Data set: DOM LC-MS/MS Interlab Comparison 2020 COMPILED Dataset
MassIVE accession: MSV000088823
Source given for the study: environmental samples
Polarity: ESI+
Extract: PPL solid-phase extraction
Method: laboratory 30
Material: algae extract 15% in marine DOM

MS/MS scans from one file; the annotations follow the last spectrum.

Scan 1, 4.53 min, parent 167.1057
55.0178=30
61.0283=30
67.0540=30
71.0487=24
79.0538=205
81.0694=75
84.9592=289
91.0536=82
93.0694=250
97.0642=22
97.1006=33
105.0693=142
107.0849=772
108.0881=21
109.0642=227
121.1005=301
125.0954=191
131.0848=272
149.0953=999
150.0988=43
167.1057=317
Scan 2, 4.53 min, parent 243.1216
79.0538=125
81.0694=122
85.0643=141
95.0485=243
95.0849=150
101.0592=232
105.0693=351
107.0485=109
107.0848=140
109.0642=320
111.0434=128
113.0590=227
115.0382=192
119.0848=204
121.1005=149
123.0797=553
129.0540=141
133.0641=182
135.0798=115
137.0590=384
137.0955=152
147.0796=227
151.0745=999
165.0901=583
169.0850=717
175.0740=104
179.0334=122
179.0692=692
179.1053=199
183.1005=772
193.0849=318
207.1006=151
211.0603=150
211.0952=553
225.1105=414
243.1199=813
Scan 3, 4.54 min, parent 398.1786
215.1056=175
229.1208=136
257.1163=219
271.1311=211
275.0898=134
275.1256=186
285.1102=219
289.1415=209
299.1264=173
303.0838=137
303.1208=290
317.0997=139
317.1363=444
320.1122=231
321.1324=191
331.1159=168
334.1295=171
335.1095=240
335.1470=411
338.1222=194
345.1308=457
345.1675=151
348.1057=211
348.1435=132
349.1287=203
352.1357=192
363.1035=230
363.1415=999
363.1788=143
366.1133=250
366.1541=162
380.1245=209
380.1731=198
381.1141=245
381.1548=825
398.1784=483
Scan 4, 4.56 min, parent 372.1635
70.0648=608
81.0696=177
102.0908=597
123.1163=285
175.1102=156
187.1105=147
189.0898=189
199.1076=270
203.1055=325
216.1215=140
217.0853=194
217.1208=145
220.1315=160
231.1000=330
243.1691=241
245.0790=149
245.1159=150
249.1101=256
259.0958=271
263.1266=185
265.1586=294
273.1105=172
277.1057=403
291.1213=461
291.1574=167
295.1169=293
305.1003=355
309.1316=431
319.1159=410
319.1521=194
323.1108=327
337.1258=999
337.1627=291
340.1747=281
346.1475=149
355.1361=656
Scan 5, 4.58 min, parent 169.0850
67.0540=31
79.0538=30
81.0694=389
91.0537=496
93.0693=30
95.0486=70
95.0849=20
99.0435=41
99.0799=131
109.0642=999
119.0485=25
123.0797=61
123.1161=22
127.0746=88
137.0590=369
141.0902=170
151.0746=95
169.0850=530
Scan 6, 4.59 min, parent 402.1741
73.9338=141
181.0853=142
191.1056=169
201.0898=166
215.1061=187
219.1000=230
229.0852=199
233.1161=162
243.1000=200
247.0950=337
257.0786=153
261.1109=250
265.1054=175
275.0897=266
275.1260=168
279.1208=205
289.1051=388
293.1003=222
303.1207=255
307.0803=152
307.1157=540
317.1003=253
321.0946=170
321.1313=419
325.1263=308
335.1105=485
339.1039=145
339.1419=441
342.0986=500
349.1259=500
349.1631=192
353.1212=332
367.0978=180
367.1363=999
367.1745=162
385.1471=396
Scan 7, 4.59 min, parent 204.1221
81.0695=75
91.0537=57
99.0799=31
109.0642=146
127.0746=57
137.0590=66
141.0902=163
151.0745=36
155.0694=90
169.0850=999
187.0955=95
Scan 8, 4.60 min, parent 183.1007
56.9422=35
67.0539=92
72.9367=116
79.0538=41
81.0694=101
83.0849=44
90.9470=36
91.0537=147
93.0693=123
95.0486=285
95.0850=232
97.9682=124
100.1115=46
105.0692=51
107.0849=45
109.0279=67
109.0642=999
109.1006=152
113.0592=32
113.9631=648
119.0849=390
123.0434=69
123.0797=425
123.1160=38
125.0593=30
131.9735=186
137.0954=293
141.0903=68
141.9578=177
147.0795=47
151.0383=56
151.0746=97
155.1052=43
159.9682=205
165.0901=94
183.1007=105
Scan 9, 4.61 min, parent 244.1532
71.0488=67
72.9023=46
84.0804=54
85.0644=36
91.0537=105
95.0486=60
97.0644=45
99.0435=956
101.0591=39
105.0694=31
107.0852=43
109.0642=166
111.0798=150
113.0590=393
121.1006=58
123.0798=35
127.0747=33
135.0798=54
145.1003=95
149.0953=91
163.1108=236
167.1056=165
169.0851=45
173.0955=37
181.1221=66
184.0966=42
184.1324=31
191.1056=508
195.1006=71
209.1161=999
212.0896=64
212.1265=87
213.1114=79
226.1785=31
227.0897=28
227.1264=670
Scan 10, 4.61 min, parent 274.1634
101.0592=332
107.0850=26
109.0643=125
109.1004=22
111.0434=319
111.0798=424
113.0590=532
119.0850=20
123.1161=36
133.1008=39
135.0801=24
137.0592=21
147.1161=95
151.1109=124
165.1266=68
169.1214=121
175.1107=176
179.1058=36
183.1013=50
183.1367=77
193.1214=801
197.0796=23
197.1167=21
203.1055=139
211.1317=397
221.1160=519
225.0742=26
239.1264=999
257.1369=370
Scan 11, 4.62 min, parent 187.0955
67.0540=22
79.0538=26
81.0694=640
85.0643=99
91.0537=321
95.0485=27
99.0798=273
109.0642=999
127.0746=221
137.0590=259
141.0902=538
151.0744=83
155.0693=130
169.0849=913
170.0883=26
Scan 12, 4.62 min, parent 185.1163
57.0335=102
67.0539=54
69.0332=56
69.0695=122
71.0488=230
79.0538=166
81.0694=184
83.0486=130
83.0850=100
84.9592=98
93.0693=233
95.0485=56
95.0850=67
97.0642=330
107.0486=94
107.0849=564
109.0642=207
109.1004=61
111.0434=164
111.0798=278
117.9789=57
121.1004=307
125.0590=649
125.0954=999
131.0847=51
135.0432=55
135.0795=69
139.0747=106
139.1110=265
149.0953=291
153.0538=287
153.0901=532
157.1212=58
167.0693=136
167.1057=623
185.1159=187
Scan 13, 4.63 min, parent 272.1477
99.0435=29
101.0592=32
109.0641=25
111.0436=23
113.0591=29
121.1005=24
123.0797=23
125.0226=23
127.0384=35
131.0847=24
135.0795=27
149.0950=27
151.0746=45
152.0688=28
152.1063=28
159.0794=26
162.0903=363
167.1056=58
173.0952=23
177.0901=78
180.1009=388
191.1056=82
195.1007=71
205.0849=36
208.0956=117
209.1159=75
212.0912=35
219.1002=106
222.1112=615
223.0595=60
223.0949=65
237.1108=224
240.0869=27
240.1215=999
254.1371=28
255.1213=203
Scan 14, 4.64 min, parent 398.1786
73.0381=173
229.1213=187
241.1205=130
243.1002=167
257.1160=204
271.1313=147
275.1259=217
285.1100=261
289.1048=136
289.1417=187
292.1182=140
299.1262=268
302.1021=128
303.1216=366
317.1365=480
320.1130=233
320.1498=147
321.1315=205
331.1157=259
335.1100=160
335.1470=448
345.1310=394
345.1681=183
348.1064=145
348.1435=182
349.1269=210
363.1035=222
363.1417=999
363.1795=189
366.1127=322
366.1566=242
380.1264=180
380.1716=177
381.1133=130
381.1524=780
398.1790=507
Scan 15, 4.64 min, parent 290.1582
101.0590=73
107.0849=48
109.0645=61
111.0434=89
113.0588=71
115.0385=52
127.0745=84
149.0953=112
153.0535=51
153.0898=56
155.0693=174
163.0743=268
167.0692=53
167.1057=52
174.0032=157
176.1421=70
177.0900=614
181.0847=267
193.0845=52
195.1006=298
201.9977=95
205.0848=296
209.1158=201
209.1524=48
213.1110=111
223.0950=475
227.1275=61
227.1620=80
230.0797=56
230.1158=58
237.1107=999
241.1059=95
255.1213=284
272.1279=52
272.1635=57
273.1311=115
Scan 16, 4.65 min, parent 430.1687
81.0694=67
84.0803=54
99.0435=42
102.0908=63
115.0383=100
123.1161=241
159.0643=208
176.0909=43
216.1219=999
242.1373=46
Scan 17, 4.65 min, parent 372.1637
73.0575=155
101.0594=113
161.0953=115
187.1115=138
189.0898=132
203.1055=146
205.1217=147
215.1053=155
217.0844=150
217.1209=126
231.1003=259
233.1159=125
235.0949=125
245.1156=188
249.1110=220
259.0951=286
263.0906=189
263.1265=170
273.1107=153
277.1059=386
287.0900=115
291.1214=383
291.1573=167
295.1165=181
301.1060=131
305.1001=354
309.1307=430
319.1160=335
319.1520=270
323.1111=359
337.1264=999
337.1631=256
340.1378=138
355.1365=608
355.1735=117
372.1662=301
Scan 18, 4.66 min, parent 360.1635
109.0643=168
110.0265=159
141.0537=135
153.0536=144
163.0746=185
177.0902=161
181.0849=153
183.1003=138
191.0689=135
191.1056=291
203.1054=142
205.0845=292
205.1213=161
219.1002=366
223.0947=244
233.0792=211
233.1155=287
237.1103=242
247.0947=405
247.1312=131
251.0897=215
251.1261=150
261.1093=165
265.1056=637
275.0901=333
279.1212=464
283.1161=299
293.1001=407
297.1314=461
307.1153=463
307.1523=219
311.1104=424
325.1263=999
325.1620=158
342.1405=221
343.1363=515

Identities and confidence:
1 (167.1057): The ion is C10H15O2+. May be an in-source fragment.
Fragment ions: 167.1057 = C10H15O2+ (precursor); 149.0953 = C10H13O+ loss of H2O; 131.0848 = C10H11+ loss of 2 H2O; 125.0954 = C8H13O+ loss of C2H2O; 121.1005 = C9H13+ loss of CH2O2; 109.0642 = C7H9O+ loss of C3H6O; 107.0849 = C8H11+ loss of C2H4O2; 105.0693 = C8H9+ loss of C2H6O2; 93.0694 = C7H9+ loss of C3H6O2; 91.0536 = C7H7+ loss of C3H8O2; 81.0694 = C6H9+ loss of C4H6O2; 79.0538 = C6H7+ loss of C4H8O2
2 (243.1216): Likely formula C12H18O5 ([M+H]+, ion C12H19O5+).
Fragment ions: 243.1199 = C12H19O5+ (precursor); 225.1105 = C12H17O4+ loss of H2O; 211.0952 = C11H15O4+ loss of CH4O; 207.1006 = C12H15O3+ loss of 2 H2O; 193.0849 = C11H13O3+ loss of CH6O2; 183.1005 = C10H15O3+ loss of C2H4O2; 179.1053 = C11H15O2+ loss of CH2O2 + H2O; 179.0692 = C10H11O3+ loss of C2H8O2; 175.0740 = C11H11O2+ loss of CH8O3; 169.0850 = C9H13O3+ loss of C3H6O2; 165.0901 = C10H13O2+ loss of C2H6O3; 151.0745 = C9H11O2+ loss of C3H8O3; 147.0796 = C10H11O+ loss of C2H8O4; 137.0955 = C9H13O+; 137.0590 = C8H9O2+; 135.0798 = C9H11O+; 133.0641 = C9H9O+; 129.0540 = C6H9O3+; 123.0797 = C8H11O+; 121.1005 = C9H13+; 119.0848 = C9H11+; 115.0382 = C5H7O3+; 113.0590 = C6H9O2+; 111.0434 = C6H7O2+; 109.0642 = C7H9O+; 107.0848 = C8H11+; 107.0485 = C7H7O+; 105.0693 = C8H9+; 101.0592 = C5H9O2+; 95.0849 = C7H11+; 95.0485 = C6H7O+; 85.0643 = C5H9O+; 81.0694 = C6H9+; 79.0538 = C6H7+
3 (398.1786): Likely formula C19H24O8 ([M+NH4]+, ion C19H28NO8+).
Fragment ions: 398.1784 = C19H28NO8+ (precursor); 363.1415 = C19H23O7+ loss of H2O + NH3; 345.1308 = C19H21O6+ loss of 2 H2O + NH3; 338.1222 = C16H20NO7+ loss of C3H8O; 335.1470 = C18H23O6+ loss of CH5NO2; 331.1159 = C18H19O6+ loss of CH9NO2; 321.1324 = C17H21O6+ loss of C2H7NO2; 317.1363 = C18H21O5+ loss of CH7NO3; 317.0997 = C17H17O6+ loss of C2H11NO2; 303.1208 = C17H19O5+ loss of C2H9NO3; 303.0838 = C16H15O6+ loss of C3H13NO2; 299.1264 = C18H19O4+ loss of CH9NO4; 289.1415 = C17H21O4+; 285.1102 = C17H17O4+; 275.1256 = C16H19O4+; 271.1311 = C17H19O3+; 257.1163 = C16H17O3+; 229.1208 = C15H17O2+; 215.1056 = C14H15O2+
4 (372.1635): The ion is C17H26NO8+.
Fragment ions: 355.1361 = C17H23O8+ loss of NH3; 346.1475 = C15H24NO8+ loss of C2H2; 337.1258 = C17H21O7+ loss of H2O + NH3; 323.1108 = C16H19O7+ loss of CH7NO; 319.1159 = C17H19O6+ loss of 2 H2O + NH3; 309.1316 = C16H21O6+ loss of CH5NO2; 305.1003 = C16H17O6+ loss of CH9NO2; 291.1213 = C16H19O5+ loss of CH7NO3; 277.1057 = C15H17O5+ loss of C2H9NO3; 273.1105 = C16H17O4+ loss of CH9NO4; 263.1266 = C15H19O4+; 259.0958 = C15H15O4+; 249.1101 = C14H17O4+; 245.1159 = C15H17O3+; 245.0790 = C14H13O4+; 231.1000 = C14H15O3+; 220.1315 = C13H18NO2+; 217.1208 = C14H17O2+; 216.1215 = C10H18NO4+; 203.1055 = C13H15O2+; 189.0898 = C12H13O2+; 187.1105 = C13H15O+; 175.1102 = C12H15O+; 123.1163 = C9H15+; 81.0696 = C6H9+
5 (169.0850): The ion is C9H13O3+.
Fragment ions: 169.0850 = C9H13O3+ (precursor); 151.0746 = C9H11O2+ loss of H2O; 141.0902 = C8H13O2+ loss of CO; 137.0590 = C8H9O2+ loss of CH4O; 127.0746 = C7H11O2+ loss of C2H2O; 123.0797 = C8H11O+ loss of CH2O2; 109.0642 = C7H9O+ loss of C2H4O2; 99.0799 = C6H11O+ loss of C3H2O2; 99.0435 = C5H7O2+ loss of C4H6O; 95.0486 = C6H7O+ loss of C3H6O2; 91.0537 = C7H7+ loss of C2H6O3; 81.0694 = C6H9+ loss of C3H4O3
6 (402.1741): Likely formula C18H24O9 ([M+NH4]+, ion C18H28NO9+).
Fragment ions: 385.1471 = C18H25O9+ loss of NH3; 367.1363 = C18H23O8+ loss of H2O + NH3; 353.1212 = C17H21O8+ loss of CH7NO; 349.1259 = C18H21O7+ loss of 2 H2O + NH3; 339.1419 = C17H23O7+ loss of CH5NO2; 335.1105 = C17H19O7+ loss of CH9NO2; 325.1263 = C16H21O7+ loss of C2H7NO2; 321.1313 = C17H21O6+ loss of CH7NO3; 321.0946 = C16H17O7+ loss of C2H11NO2; 317.1003 = C17H17O6+ loss of CH11NO3; 307.1157 = C16H19O6+ loss of C2H9NO3; 307.0803 = C15H15O7+ loss of C3H13NO2; 303.1207 = C17H19O5+ loss of CH9NO4; 293.1003 = C15H17O6+; 289.1051 = C16H17O5+; 279.1208 = C15H19O5+; 275.1260 = C16H19O4+; 275.0897 = C15H15O5+; 265.1054 = C14H17O5+; 261.1109 = C15H17O4+; 257.0786 = C15H13O4+; 243.1000 = C15H15O3+; 233.1161 = C14H17O3+; 219.1000 = C13H15O3+; 215.1061 = C14H15O2+; 201.0898 = C13H13O2+; 191.1056 = C12H15O2+; 181.0853 = C10H13O3+
7 (204.1221): The ion is C9H18NO4+.
Fragment ions: 187.0955 = C9H15O4+ loss of NH3; 169.0850 = C9H13O3+ loss of H2O + NH3; 155.0694 = C8H11O3+ loss of CH7NO; 141.0902 = C8H13O2+ loss of CH5NO2; 137.0590 = C8H9O2+ loss of CH9NO2; 127.0746 = C7H11O2+ loss of C2H7NO2; 109.0642 = C7H9O+ loss of C2H9NO3; 91.0537 = C7H7+; 81.0695 = C6H9+
8 (183.1007): The ion is C10H15O3+.
Fragment ions: 183.1007 = C10H15O3+ (precursor); 165.0901 = C10H13O2+ loss of H2O; 155.1052 = C9H15O2+ loss of CO; 151.0746 = C9H11O2+ loss of CH4O; 147.0795 = C10H11O+ loss of 2 H2O; 141.0903 = C8H13O2+ loss of C2H2O; 137.0954 = C9H13O+ loss of CH2O2; 123.0797 = C8H11O+ loss of C2H4O2; 123.0434 = C7H7O2+ loss of C3H8O; 119.0849 = C9H11+ loss of CH2O2 + H2O; 109.1006 = C8H13+ loss of C2H2O3; 109.0642 = C7H9O+ loss of C3H6O2; 109.0279 = C6H5O2+ loss of C4H10O; 107.0849 = C8H11+ loss of C2H4O3; 105.0692 = C8H9+ loss of C2H6O3; 95.0850 = C7H11+ loss of C3H4O3; 95.0486 = C6H7O+ loss of C4H8O2; 93.0693 = C7H9+ loss of C3H6O3; 91.0537 = C7H7+ loss of C3H8O3; 83.0849 = C6H11+; 81.0694 = C6H9+; 79.0538 = C6H7+; 67.0539 = C5H7+
9 (244.1532): The ion is C12H22NO4+.
Fragment ions: 227.1264 = C12H19O4+ loss of NH3; 213.1114 = C11H17O4+ loss of CH5N; 212.1265 = C11H18NO3+ loss of CH4O; 209.1161 = C12H17O3+ loss of H2O + NH3; 195.1006 = C11H15O3+ loss of CH7NO; 191.1056 = C12H15O2+ loss of 2 H2O + NH3; 184.0966 = C9H14NO3+ loss of C3H8O; 181.1221 = C11H17O2+ loss of CH5NO2; 169.0851 = C9H13O3+ loss of C3H9NO; 167.1056 = C10H15O2+ loss of C2H7NO2; 163.1108 = C11H15O+ loss of CH7NO3; 149.0953 = C10H13O+ loss of C2H9NO3; 145.1003 = C11H13+ loss of CH9NO4; 135.0798 = C9H11O+; 121.1006 = C9H13+; 113.0590 = C6H9O2+; 111.0798 = C7H11O+; 109.0642 = C7H9O+; 107.0852 = C8H11+; 99.0435 = C5H7O2+; 97.0644 = C6H9O+; 95.0486 = C6H7O+; 91.0537 = C7H7+; 71.0488 = C4H7O+
10 (274.1634): The ion is C13H24NO5+.
Fragment ions: 257.1369 = C13H21O5+ loss of NH3; 239.1264 = C13H19O4+ loss of H2O + NH3; 221.1160 = C13H17O3+ loss of 2 H2O + NH3; 211.1317 = C12H19O3+ loss of CH5NO2; 203.1055 = C13H15O2+ loss of H9NO3; 193.1214 = C12H17O2+ loss of CH7NO3; 183.1367 = C11H19O2+ loss of C2H5NO3; 183.1013 = C10H15O3+ loss of C3H9NO2; 175.1107 = C12H15O+ loss of CH9NO4; 169.1214 = C10H17O2+; 165.1266 = C11H17O+; 151.1109 = C10H15O+; 147.1161 = C11H15+; 113.0590 = C6H9O2+; 111.0798 = C7H11O+; 111.0434 = C6H7O2+; 109.0643 = C7H9O+; 101.0592 = C5H9O2+
11 (187.0955): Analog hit: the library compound | CC=CC(CC(=O)O)CC(=O)O | [M+H]+ | delta +14.0157 | +CH2. Likely C9H14O4, observed as [M+H]+. The formula is firmer than the structure.
Fragment ions: 169.0849 = C9H13O3+ loss of H2O; 155.0693 = C8H11O3+ loss of CH4O; 151.0744 = C9H11O2+ loss of 2 H2O; 141.0902 = C8H13O2+ loss of CH2O2; 137.0590 = C8H9O2+ loss of CH6O2; 127.0746 = C7H11O2+ loss of C2H4O2; 109.0642 = C7H9O+ loss of C2H6O3; 99.0798 = C6H11O+ loss of C3H4O3; 95.0485 = C6H7O+ loss of C3H8O3; 91.0537 = C7H7+ loss of C2H8O4; 85.0643 = C5H9O+; 81.0694 = C6H9+; 79.0538 = C6H7+
12 (185.1163): The ion is C10H17O3+.
Fragment ions: 185.1159 = C10H17O3+ (precursor); 167.1057 = C10H15O2+ loss of H2O; 157.1212 = C9H17O2+ loss of CO; 153.0901 = C9H13O2+ loss of CH4O; 149.0953 = C10H13O+ loss of 2 H2O; 139.1110 = C9H15O+ loss of CH2O2; 139.0747 = C8H11O2+ loss of C2H6O; 135.0795 = C9H11O+ loss of CH6O2; 131.0847 = C10H11+ loss of 3 H2O; 125.0954 = C8H13O+ loss of C2H4O2; 125.0590 = C7H9O2+ loss of C3H8O; 121.1004 = C9H13+ loss of CH2O2 + H2O; 111.0798 = C7H11O+ loss of C3H6O2; 111.0434 = C6H7O2+ loss of C4H10O; 109.1004 = C8H13+ loss of C2H4O3; 109.0642 = C7H9O+ loss of C3H8O2; 107.0849 = C8H11+ loss of C2H6O3; 107.0486 = C7H7O+ loss of C3H10O2; 97.0642 = C6H9O+ loss of C4H8O2; 95.0850 = C7H11+ loss of C3H6O3; 95.0485 = C6H7O+ loss of C4H10O2; 93.0693 = C7H9+ loss of C3H8O3; 83.0850 = C6H11+; 83.0486 = C5H7O+; 81.0694 = C6H9+; 79.0538 = C6H7+; 71.0488 = C4H7O+; 69.0695 = C5H9+; 69.0332 = C4H5O+; 67.0539 = C5H7+; 57.0335 = C3H5O+
13 (272.1477): The ion is C13H22NO5+.
Fragment ions: 255.1213 = C13H19O5+ loss of NH3; 240.1215 = C12H18NO4+ loss of CH4O; 237.1108 = C13H17O4+ loss of H2O + NH3; 223.0949 = C12H15O4+ loss of CH7NO; 222.1112 = C12H16NO3+ loss of CH6O2; 219.1002 = C13H15O3+ loss of 2 H2O + NH3; 209.1159 = C12H17O3+ loss of CH5NO2; 208.0956 = C11H14NO3+ loss of C2H8O2; 195.1007 = C11H15O3+ loss of C2H7NO2; 191.1056 = C12H15O2+ loss of CH7NO3; 180.1009 = C10H14NO2+ loss of C3H8O3; 177.0901 = C11H13O2+ loss of C2H9NO3; 167.1056 = C10H15O2+; 162.0903 = C10H12NO+; 151.0746 = C9H11O2+
14 (398.1786): The ion is C19H28NO8+.
Fragment ions: 398.1790 = C19H28NO8+ (precursor); 381.1524 = C19H25O8+ loss of NH3; 363.1417 = C19H23O7+ loss of H2O + NH3; 349.1269 = C18H21O7+ loss of CH7NO; 345.1310 = C19H21O6+ loss of 2 H2O + NH3; 335.1470 = C18H23O6+ loss of CH5NO2; 335.1100 = C17H19O7+ loss of C2H9NO; 331.1157 = C18H19O6+ loss of CH9NO2; 321.1315 = C17H21O6+ loss of C2H7NO2; 317.1365 = C18H21O5+ loss of CH7NO3; 303.1216 = C17H19O5+ loss of C2H9NO3; 299.1262 = C18H19O4+ loss of CH9NO4; 289.1417 = C17H21O4+; 289.1048 = C16H17O5+; 285.1100 = C17H17O4+; 275.1259 = C16H19O4+; 271.1313 = C17H19O3+; 257.1160 = C16H17O3+; 241.1205 = C16H17O2+; 229.1213 = C15H17O2+
15 (290.1582): The ion is C13H24NO6+.
Fragment ions: 273.1311 = C13H21O6+ loss of NH3; 255.1213 = C13H19O5+ loss of H2O + NH3; 241.1059 = C12H17O5+ loss of CH7NO; 237.1107 = C13H17O4+ loss of 2 H2O + NH3; 223.0950 = C12H15O4+ loss of CH9NO2; 213.1110 = C11H17O4+ loss of C2H7NO2; 209.1158 = C12H17O3+ loss of CH7NO3; 205.0848 = C12H13O3+ loss of CH11NO3; 195.1006 = C11H15O3+ loss of C2H9NO3; 193.0845 = C11H13O3+ loss of C2H11NO3; 181.0847 = C10H13O3+; 177.0900 = C11H13O2+; 176.1421 = C12H18N+; 167.1057 = C10H15O2+; 163.0743 = C10H11O2+; 155.0693 = C8H11O3+; 153.0898 = C9H13O2+; 153.0535 = C8H9O3+; 149.0953 = C10H13O+; 127.0745 = C7H11O2+; 115.0385 = C5H7O3+; 113.0588 = C6H9O2+; 111.0434 = C6H7O2+; 109.0645 = C7H9O+; 107.0849 = C8H11+; 101.0590 = C5H9O2+
16 (430.1687): Best ion formula, uncertain: C19H28NO10+.
Fragment ions: 242.1373 = C12H20NO4+; 216.1219 = C10H18NO4+; 176.0909 = C7H14NO4+; 159.0643 = C7H11O4+; 123.1161 = C9H15+; 115.0383 = C5H7O3+; 99.0435 = C5H7O2+; 81.0694 = C6H9+
17 (372.1637): Likely formula C17H22O8 ([M+NH4]+, ion C17H26NO8+).
Fragment ions: 372.1662 = C17H26NO8+ (precursor); 355.1365 = C17H23O8+ loss of NH3; 340.1378 = C16H22NO7+ loss of CH4O; 337.1264 = C17H21O7+ loss of H2O + NH3; 323.1111 = C16H19O7+ loss of CH7NO; 319.1160 = C17H19O6+ loss of 2 H2O + NH3; 309.1307 = C16H21O6+ loss of CH5NO2; 305.1001 = C16H17O6+ loss of CH9NO2; 301.1060 = C17H17O5+ loss of H9NO3; 295.1165 = C15H19O6+ loss of C2H7NO2; 291.1214 = C16H19O5+ loss of CH7NO3; 287.0900 = C16H15O5+ loss of CH11NO3; 277.1059 = C15H17O5+ loss of C2H9NO3; 273.1107 = C16H17O4+ loss of CH9NO4; 263.1265 = C15H19O4+; 263.0906 = C14H15O5+; 259.0951 = C15H15O4+; 249.1110 = C14H17O4+; 245.1156 = C15H17O3+; 235.0949 = C13H15O4+; 233.1159 = C14H17O3+; 231.1003 = C14H15O3+; 217.1209 = C14H17O2+; 215.1053 = C14H15O2+; 205.1217 = C13H17O2+; 203.1055 = C13H15O2+; 189.0898 = C12H13O2+; 187.1115 = C13H15O+; 161.0953 = C11H13O+; 101.0594 = C5H9O2+
18 (360.1635): Likely formula C16H22O8 ([M+NH4]+, ion C16H26NO8+).
Fragment ions: 343.1363 = C16H23O8+ loss of NH3; 325.1263 = C16H21O7+ loss of H2O + NH3; 311.1104 = C15H19O7+ loss of CH7NO; 307.1153 = C16H19O6+ loss of 2 H2O + NH3; 297.1314 = C15H21O6+ loss of CH5NO2; 293.1001 = C15H17O6+ loss of CH9NO2; 283.1161 = C14H19O6+ loss of C2H7NO2; 279.1212 = C15H19O5+ loss of CH7NO3; 275.0901 = C15H15O5+ loss of CH11NO3; 265.1056 = C14H17O5+ loss of C2H9NO3; 251.1261 = C14H19O4+; 251.0897 = C13H15O5+; 247.1312 = C15H19O3+; 247.0947 = C14H15O4+; 237.1103 = C13H17O4+; 233.1155 = C14H17O3+; 233.0792 = C13H13O4+; 223.0947 = C12H15O4+; 219.1002 = C13H15O3+; 205.1213 = C13H17O2+; 203.1054 = C13H15O2+; 191.1056 = C12H15O2+; 191.0689 = C11H11O3+; 183.1003 = C10H15O3+; 181.0849 = C10H13O3+; 177.0902 = C11H13O2+; 163.0746 = C10H11O2+; 153.0536 = C8H9O3+; 141.0537 = C7H9O3+; 109.0643 = C7H9O+
